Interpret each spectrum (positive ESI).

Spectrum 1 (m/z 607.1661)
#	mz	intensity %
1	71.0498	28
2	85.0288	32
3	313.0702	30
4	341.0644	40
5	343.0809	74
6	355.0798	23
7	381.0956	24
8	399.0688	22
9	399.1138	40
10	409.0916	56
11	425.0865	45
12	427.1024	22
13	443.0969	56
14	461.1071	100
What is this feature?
Fragments: 461.1071 C22H21O11+, 443.0969 C22H19O10+, 409.0916 C22H17O8+, 343.0809 C18H15O7+. Likely formula C28H30O15 ([M+H]+, ion C28H31O15+). Estimated probability 0.97. Eluted at 5.6 min.

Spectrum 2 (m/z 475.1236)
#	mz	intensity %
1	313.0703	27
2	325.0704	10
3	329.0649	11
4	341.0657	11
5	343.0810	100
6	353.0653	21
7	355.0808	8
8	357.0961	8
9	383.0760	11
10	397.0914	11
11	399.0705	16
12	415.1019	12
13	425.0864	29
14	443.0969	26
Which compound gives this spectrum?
Composition C23H23O11+; not identified further. Estimated probability 1.00. Eluted at 5.6 min.

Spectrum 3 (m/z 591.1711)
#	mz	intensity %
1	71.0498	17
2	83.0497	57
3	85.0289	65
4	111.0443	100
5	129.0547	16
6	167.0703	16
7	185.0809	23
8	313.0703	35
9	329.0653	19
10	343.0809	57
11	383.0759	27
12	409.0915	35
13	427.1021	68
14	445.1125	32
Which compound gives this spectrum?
Likely formula C28H30O14 ([M+H]+, ion C28H31O14+). Class: Flavonoids. Estimated probability 0.86. Eluted at 5.6 min.
Candidates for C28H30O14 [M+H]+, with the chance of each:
COc1cc(-c2cc(=O)c3c(O)c(C4OC(C)C(O)C(=O)C4OC4OC(C)C(O)C(O)C4O)c(O)cc3o2)ccc1O (in silico): 0.12
not listed: 0.88

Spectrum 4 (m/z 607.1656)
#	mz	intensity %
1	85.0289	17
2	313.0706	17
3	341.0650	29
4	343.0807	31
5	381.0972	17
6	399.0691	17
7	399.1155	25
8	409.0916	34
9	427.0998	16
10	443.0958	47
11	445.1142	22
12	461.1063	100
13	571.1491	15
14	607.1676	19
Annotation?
Fragments: 461.1063 C22H21O11+, 443.0958 C22H19O10+, 409.0916 C22H17O8+, 343.0807 C18H15O7+. Likely formula C28H30O15 ([M+H]+, ion C28H31O15+). Class: Flavonoids. Estimated probability 0.98. Eluted at 5.6 min.

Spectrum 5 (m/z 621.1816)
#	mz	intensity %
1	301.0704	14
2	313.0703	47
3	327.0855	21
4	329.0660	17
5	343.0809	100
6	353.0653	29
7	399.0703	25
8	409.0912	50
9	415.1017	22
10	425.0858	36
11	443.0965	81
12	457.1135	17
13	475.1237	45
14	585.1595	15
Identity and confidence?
Likely formula C29H32O15 ([M+H]+, ion C29H33O15+). Class: Flavonoids. Estimated probability 0.94. Eluted at 5.7 min.

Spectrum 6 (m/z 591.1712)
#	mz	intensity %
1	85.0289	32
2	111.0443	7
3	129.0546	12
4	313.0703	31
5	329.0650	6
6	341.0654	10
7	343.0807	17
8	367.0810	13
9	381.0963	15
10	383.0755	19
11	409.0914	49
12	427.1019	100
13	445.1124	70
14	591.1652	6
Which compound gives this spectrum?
Likely formula C28H30O14 ([M+H]+, ion C28H31O14+). Estimated probability 0.91. Eluted at 5.7 min.
Candidates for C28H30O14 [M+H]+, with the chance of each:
COc1cc(-c2cc(=O)c3c(O)c(C4OC(C)C(O)C(=O)C4OC4OC(C)C(O)C(O)C4O)c(O)cc3o2)ccc1O (in silico): 0.12
not listed: 0.88

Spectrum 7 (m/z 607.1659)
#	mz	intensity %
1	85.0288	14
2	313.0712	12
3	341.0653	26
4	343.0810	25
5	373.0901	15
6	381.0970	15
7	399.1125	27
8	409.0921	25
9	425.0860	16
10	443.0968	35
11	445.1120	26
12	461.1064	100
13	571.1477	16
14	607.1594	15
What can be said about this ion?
Likely formula C28H30O15 ([M+H]+, ion C28H31O15+). Estimated probability 0.99. Eluted at 5.7 min.

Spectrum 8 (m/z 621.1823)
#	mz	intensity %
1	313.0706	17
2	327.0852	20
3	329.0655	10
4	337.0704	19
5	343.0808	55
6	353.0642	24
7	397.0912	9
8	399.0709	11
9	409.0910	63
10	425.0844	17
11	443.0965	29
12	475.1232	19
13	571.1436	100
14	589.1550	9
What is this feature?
Likely formula C29H32O15 ([M+H]+, ion C29H33O15+). Estimated probability 0.91. Eluted at 5.7 min.

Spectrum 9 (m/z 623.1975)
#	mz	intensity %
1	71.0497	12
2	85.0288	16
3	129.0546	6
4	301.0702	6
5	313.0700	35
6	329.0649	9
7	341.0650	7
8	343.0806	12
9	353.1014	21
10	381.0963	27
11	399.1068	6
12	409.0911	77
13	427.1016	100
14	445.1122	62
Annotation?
Main product ions: 445.1122 C22H21O10+, 427.1016 C22H19O9+, 313.0700 C17H13O6+. Likely formula C29H34O15 ([M+H]+, ion C29H35O15+). Class: Flavonoids. Estimated probability 0.95. Eluted at 5.7 min.

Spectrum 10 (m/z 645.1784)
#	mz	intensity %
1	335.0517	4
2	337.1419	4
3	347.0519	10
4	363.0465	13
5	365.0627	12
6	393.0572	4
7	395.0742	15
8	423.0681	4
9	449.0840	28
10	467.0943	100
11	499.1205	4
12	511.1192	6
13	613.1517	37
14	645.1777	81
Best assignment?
Likely formula C29H34O15 ([M+Na]+, ion C29H34NaO15+). Class: Flavonoids. Estimated probability 0.99. Eluted at 5.7 min.

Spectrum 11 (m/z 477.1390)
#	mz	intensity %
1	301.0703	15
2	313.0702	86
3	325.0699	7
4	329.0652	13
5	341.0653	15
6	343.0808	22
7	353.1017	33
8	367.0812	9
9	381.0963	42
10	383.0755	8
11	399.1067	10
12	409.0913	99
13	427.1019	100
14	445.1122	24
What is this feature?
Likely formula C23H24O11 ([M+H]+, ion C23H25O11+). Class: Flavonoids. Estimated probability 1.00. Eluted at 5.7 min.

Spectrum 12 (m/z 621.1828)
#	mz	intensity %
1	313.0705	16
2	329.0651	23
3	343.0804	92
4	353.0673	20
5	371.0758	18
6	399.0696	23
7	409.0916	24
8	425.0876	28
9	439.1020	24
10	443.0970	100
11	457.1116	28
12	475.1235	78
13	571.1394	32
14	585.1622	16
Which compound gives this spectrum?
Likely formula C29H32O15 ([M+H]+, ion C29H33O15+). Class: Flavonoids. Estimated probability 0.94. Eluted at 5.7 min.

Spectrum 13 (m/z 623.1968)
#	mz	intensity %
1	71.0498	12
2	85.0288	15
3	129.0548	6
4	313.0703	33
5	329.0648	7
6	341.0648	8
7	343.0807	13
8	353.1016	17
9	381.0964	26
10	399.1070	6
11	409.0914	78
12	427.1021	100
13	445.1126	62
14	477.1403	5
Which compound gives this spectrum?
Likely formula C29H34O15 ([M+H]+, ion C29H35O15+). Class: Flavonoids. Estimated probability 0.95. Eluted at 5.7 min.

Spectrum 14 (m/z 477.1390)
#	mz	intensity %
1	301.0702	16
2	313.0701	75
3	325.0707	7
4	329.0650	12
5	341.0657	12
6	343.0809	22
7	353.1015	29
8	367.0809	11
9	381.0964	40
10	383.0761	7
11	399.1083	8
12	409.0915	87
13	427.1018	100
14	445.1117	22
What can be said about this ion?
Likely formula C23H24O11 ([M+H]+, ion C23H25O11+). Estimated probability 1.00. Eluted at 5.7 min.

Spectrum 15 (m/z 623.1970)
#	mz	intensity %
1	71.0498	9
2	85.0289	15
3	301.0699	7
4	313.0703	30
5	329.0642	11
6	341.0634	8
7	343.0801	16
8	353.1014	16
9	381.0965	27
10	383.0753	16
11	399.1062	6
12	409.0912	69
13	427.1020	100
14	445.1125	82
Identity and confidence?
Likely formula C29H34O15 ([M+H]+, ion C29H35O15+). Estimated probability 0.95. Eluted at 5.7 min.

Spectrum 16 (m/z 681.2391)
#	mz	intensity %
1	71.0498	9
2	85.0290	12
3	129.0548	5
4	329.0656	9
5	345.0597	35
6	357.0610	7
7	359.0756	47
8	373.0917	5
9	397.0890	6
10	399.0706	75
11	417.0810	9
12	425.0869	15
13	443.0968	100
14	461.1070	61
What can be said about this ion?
Assigned ions: 461.1070 C22H21O11+, 443.0968 C22H19O10+, 399.0706 C20H15O9+, 359.0756 C18H15O8+, 345.0597 C17H13O8+, 85.0290 C4H5O2+. Likely formula C32H40O16 ([M+H]+, ion C32H41O16+). Estimated probability 0.91. Eluted at 5.8 min.

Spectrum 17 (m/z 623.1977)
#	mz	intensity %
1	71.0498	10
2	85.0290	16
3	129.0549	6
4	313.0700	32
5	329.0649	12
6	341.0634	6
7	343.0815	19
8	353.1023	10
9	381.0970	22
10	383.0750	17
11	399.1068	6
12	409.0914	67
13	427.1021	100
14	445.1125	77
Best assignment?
Likely formula C29H34O15 ([M+H]+, ion C29H35O15+). Estimated probability 0.94. Eluted at 5.8 min.

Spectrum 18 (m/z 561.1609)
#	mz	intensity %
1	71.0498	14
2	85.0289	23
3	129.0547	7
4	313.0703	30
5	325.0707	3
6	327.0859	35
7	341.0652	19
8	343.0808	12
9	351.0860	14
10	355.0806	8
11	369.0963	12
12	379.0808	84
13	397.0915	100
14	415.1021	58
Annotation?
[M+H]+ of C27H28O13; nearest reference CC1OC(c2c(O)cc3oc(-c4ccc(O)cc4)cc(=O)c3c2O)C(OC2OC(C)C(O)C(O)C2O)C(O)C1=O, or a close isomer. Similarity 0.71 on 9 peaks. Eluted at 5.8 min.

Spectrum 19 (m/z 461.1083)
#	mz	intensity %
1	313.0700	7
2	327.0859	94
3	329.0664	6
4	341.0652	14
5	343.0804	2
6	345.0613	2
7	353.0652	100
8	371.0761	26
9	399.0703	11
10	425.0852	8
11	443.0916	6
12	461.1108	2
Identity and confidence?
Assigned ions: 353.0652 C19H13O7+, 327.0859 C18H15O6+. Best ion formula, uncertain: C22H21O11+. Estimated probability 0.86. Co-elutes with scan 16, which gives this ion as a fragment: possibly formed in the source. Eluted at 5.8 min.

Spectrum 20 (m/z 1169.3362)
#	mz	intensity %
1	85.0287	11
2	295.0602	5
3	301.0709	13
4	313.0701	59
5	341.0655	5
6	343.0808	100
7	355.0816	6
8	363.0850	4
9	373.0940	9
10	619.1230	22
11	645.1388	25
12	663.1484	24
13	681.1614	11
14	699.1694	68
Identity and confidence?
Unassigned. Eluted at 5.8 min.

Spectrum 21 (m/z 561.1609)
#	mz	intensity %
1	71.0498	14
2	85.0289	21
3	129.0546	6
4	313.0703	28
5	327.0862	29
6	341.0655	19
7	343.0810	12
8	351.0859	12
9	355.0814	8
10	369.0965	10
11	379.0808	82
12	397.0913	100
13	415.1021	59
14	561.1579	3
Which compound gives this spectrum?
C27H28O13, [M+H]+: CC1OC(c2c(O)cc3oc(-c4ccc(O)cc4)cc(=O)c3c2O)C(OC2OC(C)C(O)C(O)C2O)C(O)C1=O or an isomer (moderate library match). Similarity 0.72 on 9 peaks. Eluted at 5.8 min.

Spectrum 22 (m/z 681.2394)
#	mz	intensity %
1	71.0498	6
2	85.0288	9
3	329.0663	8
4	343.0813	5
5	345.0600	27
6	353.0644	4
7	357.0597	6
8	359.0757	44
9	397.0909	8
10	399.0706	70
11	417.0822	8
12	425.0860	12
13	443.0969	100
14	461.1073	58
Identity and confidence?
Likely formula C32H40O16 ([M+H]+, ion C32H41O16+). Estimated probability 0.91. Eluted at 5.8 min.

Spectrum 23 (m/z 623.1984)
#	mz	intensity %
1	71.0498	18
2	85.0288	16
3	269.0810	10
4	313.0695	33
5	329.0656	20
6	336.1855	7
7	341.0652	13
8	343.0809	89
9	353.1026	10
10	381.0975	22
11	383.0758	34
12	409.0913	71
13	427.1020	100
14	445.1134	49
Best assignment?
Likely formula C29H34O15 ([M+H]+, ion C29H35O15+). Estimated probability 0.92. Eluted at 5.8 min.

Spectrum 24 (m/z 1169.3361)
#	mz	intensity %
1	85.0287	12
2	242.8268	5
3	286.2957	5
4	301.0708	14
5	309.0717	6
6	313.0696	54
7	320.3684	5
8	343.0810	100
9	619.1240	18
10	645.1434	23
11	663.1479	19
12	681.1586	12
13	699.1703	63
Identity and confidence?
No confident match or formula. Eluted at 5.8 min.

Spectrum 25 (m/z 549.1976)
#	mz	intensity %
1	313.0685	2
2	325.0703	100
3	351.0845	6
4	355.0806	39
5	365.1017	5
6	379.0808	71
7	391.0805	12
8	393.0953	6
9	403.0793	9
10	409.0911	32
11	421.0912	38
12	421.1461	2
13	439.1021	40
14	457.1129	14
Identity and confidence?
Unknown. Eluted at 5.8 min.

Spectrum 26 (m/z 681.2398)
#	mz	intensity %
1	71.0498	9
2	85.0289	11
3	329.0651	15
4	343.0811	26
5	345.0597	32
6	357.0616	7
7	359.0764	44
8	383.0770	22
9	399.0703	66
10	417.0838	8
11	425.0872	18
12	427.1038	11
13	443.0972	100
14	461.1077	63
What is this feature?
Fragment formulas: 461.1077 C22H21O11+, 443.0972 C22H19O10+, 399.0703 C20H15O9+. Likely formula C32H40O16 ([M+H]+, ion C32H41O16+). Estimated probability 0.90. Eluted at 5.8 min.

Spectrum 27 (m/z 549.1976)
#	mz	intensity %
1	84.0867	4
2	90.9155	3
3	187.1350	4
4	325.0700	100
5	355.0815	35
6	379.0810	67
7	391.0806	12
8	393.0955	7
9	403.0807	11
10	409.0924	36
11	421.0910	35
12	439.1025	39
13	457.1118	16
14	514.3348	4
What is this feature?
No annotation. Eluted at 5.8 min.

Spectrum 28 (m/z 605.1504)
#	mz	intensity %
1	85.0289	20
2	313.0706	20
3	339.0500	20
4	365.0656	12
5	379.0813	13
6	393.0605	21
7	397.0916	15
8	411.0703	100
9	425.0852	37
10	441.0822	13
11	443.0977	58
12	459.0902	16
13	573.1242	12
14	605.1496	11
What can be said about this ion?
Best ion formula, uncertain: C28H29O15+. Estimated probability 0.55. Eluted at 5.8 min.
Candidates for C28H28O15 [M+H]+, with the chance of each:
COC(=O)c1c(OC2OC(CO)C(O)C(O)C2O)cc2cc3c(c(O)c2c1C)C(=O)C1(O)C(=O)C=C(OC)CC1(O)C3=O (in silico): 0.09
COC(=O)c1c(OC2OC(CO)C(O)C(O)C2O)cc2cc3c(c(O)c2c1C)C(=O)C1(O)C(=O)C=C(OC)C(O)C1C3=O (in silico): 0.03
not listed: 0.88

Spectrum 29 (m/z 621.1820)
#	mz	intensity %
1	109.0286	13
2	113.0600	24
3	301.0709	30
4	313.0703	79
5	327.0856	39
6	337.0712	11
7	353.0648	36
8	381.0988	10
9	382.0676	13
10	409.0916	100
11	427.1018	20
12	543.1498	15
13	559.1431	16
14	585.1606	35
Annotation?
Likely formula C29H32O15 ([M+H]+, ion C29H33O15+). Class: Flavonoids. Estimated probability 0.97. Eluted at 5.8 min.

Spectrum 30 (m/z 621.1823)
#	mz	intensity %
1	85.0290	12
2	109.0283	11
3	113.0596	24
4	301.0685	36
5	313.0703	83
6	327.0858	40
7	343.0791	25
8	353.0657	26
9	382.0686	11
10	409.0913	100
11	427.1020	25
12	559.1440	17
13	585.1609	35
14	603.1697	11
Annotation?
Likely formula C29H32O15 ([M+H]+, ion C29H33O15+). Estimated probability 0.97. Eluted at 5.9 min.

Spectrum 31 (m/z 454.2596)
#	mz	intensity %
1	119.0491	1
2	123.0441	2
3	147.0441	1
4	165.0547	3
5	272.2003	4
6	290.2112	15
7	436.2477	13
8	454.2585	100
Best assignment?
Best ion formula, uncertain: C27H36NO5+. Estimated probability 0.71. Eluted at 5.9 min.

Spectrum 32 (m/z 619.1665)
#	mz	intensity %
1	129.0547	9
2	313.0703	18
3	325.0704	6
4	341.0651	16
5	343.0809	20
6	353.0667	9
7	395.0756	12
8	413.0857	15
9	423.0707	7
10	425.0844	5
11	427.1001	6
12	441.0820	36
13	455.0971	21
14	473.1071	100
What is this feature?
Likely formula C29H30O15 ([M+H]+, ion C29H31O15+). Estimated probability 0.94. Eluted at 5.9 min.

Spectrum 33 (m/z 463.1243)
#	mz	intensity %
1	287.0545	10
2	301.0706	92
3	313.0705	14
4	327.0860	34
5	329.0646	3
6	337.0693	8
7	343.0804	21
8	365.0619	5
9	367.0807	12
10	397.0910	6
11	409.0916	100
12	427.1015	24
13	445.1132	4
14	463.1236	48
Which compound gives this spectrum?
Peaks explained: 409.0916 C22H17O8+, 301.0706 C16H13O6+. Composition C22H23O11+; not identified further. Estimated probability 1.00. Eluted at 5.9 min.

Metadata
Species: Senna hebecarpa
Mass spectrometer: Orbitrap Fusion
Setting: botanical garden, adult live plants
Data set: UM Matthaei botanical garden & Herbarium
